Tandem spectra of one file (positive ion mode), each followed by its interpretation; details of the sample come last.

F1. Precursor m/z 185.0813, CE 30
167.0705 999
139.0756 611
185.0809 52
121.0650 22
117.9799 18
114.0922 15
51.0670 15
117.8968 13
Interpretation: C9H13O4+; most likely C9H12O4 as [M+H]+. No structure assigned. Estimated probability 0.78. It comes off at 3.4 min.
Assigned peaks: 139.0756 = C8H11O2+ (CH2O2 lost); 167.0705 = C9H11O3+ (H2O lost); 185.0809 = C9H13O4+ precursor

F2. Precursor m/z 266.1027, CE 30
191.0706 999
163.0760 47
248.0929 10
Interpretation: Composition C13H16NO5+; not identified further. Estimated probability 0.99. It comes off at 3.4 min.
Assigned peaks: 163.0760 = C10H11O2+; 191.0706 = C11H11O3+ (C2H5NO2 lost)

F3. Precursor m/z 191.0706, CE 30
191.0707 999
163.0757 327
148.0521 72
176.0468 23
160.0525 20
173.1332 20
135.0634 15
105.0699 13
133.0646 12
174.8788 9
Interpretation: Composition C11H11O3+; not identified further. Estimated probability 1.00. It comes off at 3.4 min.
Assigned peaks: 148.0521 = C9H8O2+•; 163.0757 = C10H11O2+ (CO lost); 191.0707 = C11H11O3+ precursor

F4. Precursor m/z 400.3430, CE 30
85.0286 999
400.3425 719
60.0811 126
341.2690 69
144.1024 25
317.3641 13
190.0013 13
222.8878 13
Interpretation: CAR 16:0, C23H45NO4, [M+H]+; acylcarnitine by its class-specific fragments. The spectrum gives chain length, not branching or attachment site. It comes off at 3.4 min.
Assigned peaks: 60.0811 = C3H10N+; 85.0286 = C4H5O2+; 341.2690 = C20H37O4+ (C3H9N lost); 400.3425 = C23H46NO4+ precursor

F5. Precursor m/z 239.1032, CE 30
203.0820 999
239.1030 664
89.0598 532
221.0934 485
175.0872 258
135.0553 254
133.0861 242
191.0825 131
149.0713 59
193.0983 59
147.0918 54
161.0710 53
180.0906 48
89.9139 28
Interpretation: C11H15N2O4+; most likely C11H14N2O4 as [M+H]+. No structure assigned. Estimated probability 0.83. It comes off at 3.5 min.
Assigned peaks: 89.0598 = C4H9O2+; 135.0553 = C7H7N2O+; 147.0918 = C9H11N2+ (C2H4O4 lost); 149.0713 = C8H9N2O+ (C3H6O3 lost); 161.0710 = C9H9N2O+ (C2H6O3 lost); 175.0872 = C10H11N2O+ (CH2O2 + H2O lost); 191.0825 = C10H11N2O2+ (CH4O2 lost); 193.0983 = C10H13N2O2+ (CH2O2 lost); 203.0820 = C11H11N2O2+ (2 H2O lost); 221.0934 = C11H13N2O3+ (H2O lost); 239.1030 = C11H15N2O4+ precursor

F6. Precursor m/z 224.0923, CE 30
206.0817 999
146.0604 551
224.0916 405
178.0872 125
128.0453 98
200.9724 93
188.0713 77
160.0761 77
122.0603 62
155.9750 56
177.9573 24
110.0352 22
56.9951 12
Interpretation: C11H14NO4+; most likely C11H13NO4 as [M+H]+. No structure assigned. Estimated probability 0.87. It comes off at 3.5 min.
Assigned peaks: 122.0603 = C7H8NO+; 146.0604 = C9H8NO+ (C2H6O3 lost); 160.0761 = C10H10NO+ (CH2O2 + H2O lost); 178.0872 = C10H12NO2+ (CH2O2 lost); 188.0713 = C11H10NO2+ (2 H2O lost); 206.0817 = C11H12NO3+ (H2O lost); 224.0916 = C11H14NO4+ precursor

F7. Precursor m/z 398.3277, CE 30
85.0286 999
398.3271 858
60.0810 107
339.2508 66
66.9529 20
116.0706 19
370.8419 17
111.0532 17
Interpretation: Composition C23H44NO4+; not identified further. Estimated probability 1.00. It comes off at 3.5 min.
Assigned peaks: 60.0810 = C3H10N+; 85.0286 = C4H5O2+; 398.3271 = C23H44NO4+ precursor

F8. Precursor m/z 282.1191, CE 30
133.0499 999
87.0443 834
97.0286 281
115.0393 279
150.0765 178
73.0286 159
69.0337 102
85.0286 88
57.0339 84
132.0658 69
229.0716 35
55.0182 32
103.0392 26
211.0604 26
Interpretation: Composition C10H20NO8+; not identified further. Estimated probability 1.00. It comes off at 3.5 min.
Assigned peaks: 57.0339 = C3H5O+; 69.0337 = C4H5O+; 73.0286 = C3H5O2+; 85.0286 = C4H5O2+; 87.0443 = C4H7O2+; 97.0286 = C5H5O2+; 115.0393 = C5H7O3+; 133.0499 = C5H9O4+; 150.0765 = C5H12NO4+

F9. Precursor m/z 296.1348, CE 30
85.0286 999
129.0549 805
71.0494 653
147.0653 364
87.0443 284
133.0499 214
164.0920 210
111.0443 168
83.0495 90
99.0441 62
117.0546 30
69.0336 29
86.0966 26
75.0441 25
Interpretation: Composition C11H22NO8+; not identified further. Estimated probability 1.00. It comes off at 3.5 min.
Assigned peaks: 71.0494 = C4H7O+; 83.0495 = C5H7O+; 85.0286 = C4H5O2+; 87.0443 = C4H7O2+; 99.0441 = C5H7O2+; 111.0443 = C6H7O2+; 129.0549 = C6H9O3+; 133.0499 = C5H9O4+; 147.0653 = C6H11O4+; 164.0920 = C6H14NO4+

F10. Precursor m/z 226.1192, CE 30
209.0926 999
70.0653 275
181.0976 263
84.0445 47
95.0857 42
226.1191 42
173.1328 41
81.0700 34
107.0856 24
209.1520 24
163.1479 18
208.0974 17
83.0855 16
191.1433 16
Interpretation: Composition C10H16N3O3+; not identified further. Estimated probability 0.97. It comes off at 3.6 min.
Assigned peaks: 70.0653 = C4H8N+; 84.0445 = C4H6NO+; 95.0857 = C7H11+; 181.0976 = C9H13N2O2+ (CH3NO lost); 209.0926 = C10H13N2O3+ (NH3 lost); 226.1191 = C10H16N3O3+ precursor

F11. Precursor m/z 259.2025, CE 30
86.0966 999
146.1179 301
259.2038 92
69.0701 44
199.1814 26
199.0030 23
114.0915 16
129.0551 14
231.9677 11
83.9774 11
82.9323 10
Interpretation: C13H27N2O3+; most likely C13H26N2O3 as [M+H]+. No structure assigned. Estimated probability 0.98. It comes off at 3.6 min.
Assigned peaks: 69.0701 = C5H9+; 86.0966 = C5H12N+; 146.1179 = C7H16NO2+; 259.2038 = C13H27N2O3+ precursor

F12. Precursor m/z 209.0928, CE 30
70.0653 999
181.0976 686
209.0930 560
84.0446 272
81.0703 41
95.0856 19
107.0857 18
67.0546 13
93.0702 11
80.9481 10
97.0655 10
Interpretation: Composition C10H13N2O3+; not identified further. Estimated probability 1.00. It comes off at 3.6 min.
Assigned peaks: 70.0653 = C4H8N+; 81.0703 = C6H9+; 84.0446 = C4H6NO+; 181.0976 = C9H13N2O2+ (CO lost); 209.0930 = C10H13N2O3+ precursor

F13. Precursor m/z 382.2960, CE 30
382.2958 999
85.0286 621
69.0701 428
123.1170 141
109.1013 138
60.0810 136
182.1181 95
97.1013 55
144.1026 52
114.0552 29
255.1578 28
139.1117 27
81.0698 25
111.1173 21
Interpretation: Composition C22H40NO4+; not identified further. Estimated probability 1.00. It comes off at 3.6 min.
Assigned peaks: 60.0810 = C3H10N+; 69.0701 = C5H9+; 85.0286 = C4H5O2+; 97.1013 = C7H13+; 109.1013 = C8H13+; 114.0552 = C5H8NO2+; 123.1170 = C9H15+; 139.1117 = C9H15O+; 144.1026 = C7H14NO2+; 182.1181 = C10H16NO2+; 382.2958 = C22H40NO4+ precursor

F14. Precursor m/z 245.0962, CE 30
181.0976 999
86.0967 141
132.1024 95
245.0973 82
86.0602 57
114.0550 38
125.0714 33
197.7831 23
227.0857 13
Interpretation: Composition C10H17N2O3S+; not identified further. Estimated probability 1.00. It comes off at 3.7 min.
Assigned peaks: 86.0602 = C4H8NO+; 86.0967 = C5H12N+; 132.1024 = C6H14NO2+; 181.0976 = C9H13N2O2+ (CH4OS lost); 245.0973 = C10H17N2O3S+ precursor

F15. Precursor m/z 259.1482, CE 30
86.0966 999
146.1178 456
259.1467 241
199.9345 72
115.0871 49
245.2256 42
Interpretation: Composition C12H23N2O2S+; not identified further. This ion alone may not settle the call. Estimated probability 0.90. It comes off at 3.7 min.
Assigned peaks: 86.0966 = C5H12N+; 115.0871 = C5H11N2O+; 146.1178 = C7H16NO2+; 259.1467 = C12H23N2O2S+ precursor

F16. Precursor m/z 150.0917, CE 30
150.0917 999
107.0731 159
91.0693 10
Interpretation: Composition C9H12NO+; not identified further. Estimated probability 0.97. It comes off at 3.8 min.
Assigned peaks: 107.0731 = C7H9N+•; 150.0917 = C9H12NO+ precursor

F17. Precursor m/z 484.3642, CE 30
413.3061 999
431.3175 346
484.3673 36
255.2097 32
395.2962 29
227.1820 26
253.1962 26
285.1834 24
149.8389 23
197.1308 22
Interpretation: Composition C27H50NO6+; not identified further. Class: Steroids and steroid derivatives. Estimated probability 1.00. It comes off at 3.8 min.
Assigned peaks: 413.3061 = C27H41O3+ (H9NO3 lost); 431.3175 = C27H43O4+ (2 H2O + NH3 lost); 484.3673 = C27H50NO6+ precursor

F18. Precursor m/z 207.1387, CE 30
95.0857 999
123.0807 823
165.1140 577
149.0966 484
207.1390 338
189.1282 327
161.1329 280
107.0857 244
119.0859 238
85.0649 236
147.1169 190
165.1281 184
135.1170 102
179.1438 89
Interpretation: Composition C13H19O2+; not identified further. Estimated probability 0.99. It comes off at 3.8 min.
Assigned peaks: 85.0649 = C5H9O+; 95.0857 = C7H11+; 107.0857 = C8H11+; 119.0859 = C9H11+ (C4H8O2 lost); 123.0807 = C8H11O+ (C5H8O lost); 135.1170 = C10H15+ (C3H4O2 lost); 147.1169 = C11H15+ (C2H4O2 lost); 149.0966 = C10H13O+ (C3H6O lost); 161.1329 = C12H17+ (CH2O2 lost); 165.1281 = C11H17O+ (C2H2O lost); 179.1438 = C12H19O+ (CO lost); 189.1282 = C13H17O+ (H2O lost); 207.1390 = C13H19O2+ precursor

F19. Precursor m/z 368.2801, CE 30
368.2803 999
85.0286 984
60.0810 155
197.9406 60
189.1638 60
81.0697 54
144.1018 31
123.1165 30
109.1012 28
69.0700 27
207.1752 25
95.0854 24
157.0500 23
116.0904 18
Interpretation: Composition C21H38NO4+; not identified further. Estimated probability 1.00. It comes off at 3.8 min.
Assigned peaks: 60.0810 = C3H10N+; 81.0697 = C6H9+; 85.0286 = C4H5O2+; 189.1638 = C14H21+; 368.2803 = C21H38NO4+ precursor

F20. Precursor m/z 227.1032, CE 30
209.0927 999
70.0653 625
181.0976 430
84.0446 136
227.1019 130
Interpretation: C10H15N2O4+; most likely C10H14N2O4 as [M+H]+. No structure assigned. Class: Carboxylic acids and derivatives. Estimated probability 0.98. It comes off at 4.0 min.
Assigned peaks: 70.0653 = C4H8N+; 84.0446 = C4H6NO+; 181.0976 = C9H13N2O2+ (CH2O2 lost); 209.0927 = C10H13N2O3+ (H2O lost); 227.1019 = C10H15N2O4+ precursor
Structure candidates for C10H14N2O4 [M+H]+, most likely first: Cyclo(Pro-Glu), O=C(O)CCC1NC(=O)C2CCCN2C1=O 57%; PyroGlu-Pro, O=C1CCC(C(=O)N2CCCC2C(=O)O)N1 4%; O=C(O)C1CCC(=O)N1C(=O)C1CCCN1 3%; other 36%

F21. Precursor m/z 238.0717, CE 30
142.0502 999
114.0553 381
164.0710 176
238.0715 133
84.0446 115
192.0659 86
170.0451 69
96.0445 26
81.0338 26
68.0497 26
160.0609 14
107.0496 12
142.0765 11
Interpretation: Composition C11H12NO5+; not identified further. Estimated probability 1.00. It comes off at 4.1 min.
Assigned peaks: 84.0446 = C4H6NO+; 114.0553 = C5H8NO2+; 142.0502 = C6H8NO3+ (C5H4O2 lost); 164.0710 = C9H10NO2+ (C2H2O3 lost); 170.0451 = C7H8NO4+ (C4H4O lost); 192.0659 = C10H10NO3+ (CH2O2 lost); 238.0715 = C11H12NO5+ precursor

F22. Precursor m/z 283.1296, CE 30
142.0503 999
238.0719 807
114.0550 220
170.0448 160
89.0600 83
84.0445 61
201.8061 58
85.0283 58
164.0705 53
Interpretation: Tentative composition C13H19N2O5+. Estimated probability 0.81. It comes off at 4.1 min.
Assigned peaks: 84.0445 = C4H6NO+; 85.0283 = C4H5O2+; 89.0600 = C4H9O2+; 114.0550 = C5H8NO2+; 142.0503 = C6H8NO3+; 164.0705 = C9H10NO2+; 170.0448 = C7H8NO4+; 238.0719 = C11H12NO5+ (C2H7N lost)

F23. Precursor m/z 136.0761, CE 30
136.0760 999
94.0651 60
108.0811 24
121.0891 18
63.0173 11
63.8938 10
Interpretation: Composition C8H10NO+; not identified further. Estimated probability 1.00. It comes off at 4.1 min.
Assigned peaks: 94.0651 = C6H8N+ (C2H2O lost); 108.0811 = C7H10N+ (CO lost); 136.0760 = C8H10NO+ precursor

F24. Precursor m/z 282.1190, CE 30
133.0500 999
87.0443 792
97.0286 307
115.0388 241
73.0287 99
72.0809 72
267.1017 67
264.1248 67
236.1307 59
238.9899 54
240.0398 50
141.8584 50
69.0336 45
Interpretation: Composition C10H20NO8+; not identified further. Estimated probability 1.00. It comes off at 4.2 min.
Assigned peaks: 69.0336 = C4H5O+; 73.0287 = C3H5O2+; 87.0443 = C4H7O2+; 97.0286 = C5H5O2+; 115.0388 = C5H7O3+; 133.0500 = C5H9O4+

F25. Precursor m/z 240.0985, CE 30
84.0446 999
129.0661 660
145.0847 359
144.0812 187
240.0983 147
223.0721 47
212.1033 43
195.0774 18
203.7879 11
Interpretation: Composition C10H14N3O4+; not identified further. Class: Carboxylic acids and derivatives. Estimated probability 0.99. It comes off at 4.2 min.
Assigned peaks: 84.0446 = C4H6NO+; 129.0661 = C5H9N2O2+; 212.1033 = C9H14N3O3+ (CO lost); 223.0721 = C10H11N2O4+ (NH3 lost); 240.0983 = C10H14N3O4+ precursor

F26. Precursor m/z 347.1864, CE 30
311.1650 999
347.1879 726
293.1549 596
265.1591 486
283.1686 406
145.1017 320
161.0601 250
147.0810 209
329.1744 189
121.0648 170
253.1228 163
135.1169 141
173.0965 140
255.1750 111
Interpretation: Composition C20H27O5+; not identified further. Estimated probability 0.99. It comes off at 4.2 min.
Assigned peaks: 121.0648 = C8H9O+; 135.1169 = C10H15+; 145.1017 = C11H13+; 147.0810 = C10H11O+; 161.0601 = C10H9O2+; 173.0965 = C12H13O+; 253.1228 = C17H17O2+ (C3H10O3 lost); 255.1750 = C18H23O+ (C2H4O4 lost); 265.1591 = C19H21O+ (CH6O4 lost); 293.1549 = C20H21O2+ (3 H2O lost); 311.1650 = C20H23O3+ (2 H2O lost); 347.1879 = C20H27O5+ precursor

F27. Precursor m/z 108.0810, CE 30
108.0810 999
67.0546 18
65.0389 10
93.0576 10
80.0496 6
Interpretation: Composition C7H10N+; not identified further. Estimated probability 1.00. It comes off at 4.2 min.
Assigned peaks: 65.0389 = C5H5+ (C2H5N lost); 67.0546 = C5H7+ (C2H3N lost); 80.0496 = C5H6N+ (C2H4 lost); 93.0576 = C6H7N+•; 108.0810 = C7H10N+ precursor

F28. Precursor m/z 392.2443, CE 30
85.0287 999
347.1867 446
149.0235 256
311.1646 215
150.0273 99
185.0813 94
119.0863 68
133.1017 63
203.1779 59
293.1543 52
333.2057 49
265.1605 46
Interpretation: Tentative composition C22H34NO5+. Estimated probability 0.72. It comes off at 4.3 min.
Assigned peaks: 85.0287 = C4H5O2+; 119.0863 = C9H11+; 133.1017 = C10H13+; 149.0235 = C8H5O3+; 185.0813 = C9H13O4+; 293.1543 = C20H21O2+ (C2H13NO3 lost); 311.1646 = C20H23O3+ (C2H11NO2 lost); 347.1867 = C20H27O5+ (C2H7N lost)

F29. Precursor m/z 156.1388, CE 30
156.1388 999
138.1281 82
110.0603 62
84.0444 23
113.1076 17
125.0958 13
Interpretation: Composition C9H18NO+; not identified further. Estimated probability 0.98. It comes off at 4.3 min.
Assigned peaks: 84.0444 = C4H6NO+ (C5H12 lost); 125.0958 = C8H13O+ (CH5N lost); 138.1281 = C9H16N+ (H2O lost); 156.1388 = C9H18NO+ precursor

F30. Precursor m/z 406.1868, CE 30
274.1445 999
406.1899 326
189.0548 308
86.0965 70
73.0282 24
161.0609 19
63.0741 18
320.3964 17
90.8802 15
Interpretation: C21H28NO7+; most likely C21H27NO7 as [M+H]+. No structure assigned. Estimated probability 0.98. It comes off at 4.3 min.
Assigned peaks: 86.0965 = C5H12N+; 189.0548 = C11H9O3+; 274.1445 = C16H20NO3+; 406.1899 = C21H28NO7+ precursor
Structure candidates for C21H27NO7 [M+H]+, most likely first: O=C(C=CC=Cc1ccc(OC2OCC(O)C(O)C2O)c(O)c1)N1CCCCC1 (in silico) 9%; O=C(C=CC=Cc1ccc(O)c(OC2OCC(O)C(O)C2O)c1)N1CCCCC1 (in silico) 8%; other 83%

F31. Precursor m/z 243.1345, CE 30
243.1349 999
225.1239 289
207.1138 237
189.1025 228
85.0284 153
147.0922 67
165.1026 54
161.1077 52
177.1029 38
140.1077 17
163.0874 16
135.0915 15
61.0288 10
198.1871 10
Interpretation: C11H19N2O4+; most likely C11H18N2O4 as [M+H]+. No structure assigned. Estimated probability 0.98. It comes off at 4.4 min.
Assigned peaks: 85.0284 = C4H5O2+; 135.0915 = C8H11N2+; 140.1077 = C8H14NO+; 147.0922 = C9H11N2+ (C2H8O4 lost); 161.1077 = C10H13N2+ (CH6O4 lost); 163.0874 = C9H11N2O+ (C2H8O3 lost); 165.1026 = C9H13N2O+ (C2H6O3 lost); 177.1029 = C10H13N2O+ (CH6O3 lost); 189.1025 = C11H13N2O+ (3 H2O lost); 207.1138 = C11H15N2O2+ (2 H2O lost); 225.1239 = C11H17N2O3+ (H2O lost); 243.1349 = C11H19N2O4+ precursor

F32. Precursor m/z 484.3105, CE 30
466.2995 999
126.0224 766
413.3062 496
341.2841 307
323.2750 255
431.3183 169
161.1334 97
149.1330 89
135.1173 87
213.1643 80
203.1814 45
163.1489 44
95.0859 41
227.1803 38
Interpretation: [M+H]+ of C26H45NO5S: Taurolithocholic acid, CC(CCC(=O)NCCS(=O)(=O)O)C1CCC2C3CCC4CC(O)CCC4(C)C3CCC12C, or an isomer much like it. Estimated probability 1.00. It comes off at 4.4 min.
Assigned peaks: 95.0859 = C7H11+; 126.0224 = C2H8NO3S+; 135.1173 = C10H15+; 149.1330 = C11H17+; 161.1334 = C12H17+; 163.1489 = C12H19+; 213.1643 = C16H21+; 323.2750 = C24H35+; 341.2841 = C24H37O+; 466.2995 = C26H44NO4S+ (H2O lost)
Structure candidates for C26H45NO5S [M+H]+, most likely first: Taurolithocholic acid, CC(CCC(=O)NCCS(=O)(=O)O)C1CCC2C3CCC4CC(O)CCC4(C)C3CCC12C 28%; CC(CCC(=O)NCCS(=O)(=O)O)C1CCC2C3CCC4CC(O)CCC4(C)C3CC(C)C12 4%; other 68%

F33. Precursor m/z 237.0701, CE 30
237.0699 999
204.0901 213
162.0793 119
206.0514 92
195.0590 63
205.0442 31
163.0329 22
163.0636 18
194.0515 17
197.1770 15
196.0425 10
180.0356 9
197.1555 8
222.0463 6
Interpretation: C11H13N2O2S+; most likely C11H12N2O2S as [M+H]+. No structure assigned. Estimated probability 0.81. It comes off at 4.5 min.
Assigned peaks: 162.0793 = C9H10N2O+•; 163.0329 = C8H7N2S+ (C3H6O2 lost); 195.0590 = C9H11N2OS+ (C2H2O lost); 196.0425 = C9H10NO2S+ (C2H3N lost); 204.0901 = C11H12N2O2+•; 205.0442 = C10H9N2OS+ (CH4O lost); 206.0514 = C10H10N2OS+•; 237.0699 = C11H13N2O2S+ precursor

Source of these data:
Species: Homo sapiens
Instrument: Thermo Q Exactive Plus Orbitrap
Sample: material: jejunum lumen supernatant; method: HILIC, positive mode; time: time point 14; factor: Time point 14
Study: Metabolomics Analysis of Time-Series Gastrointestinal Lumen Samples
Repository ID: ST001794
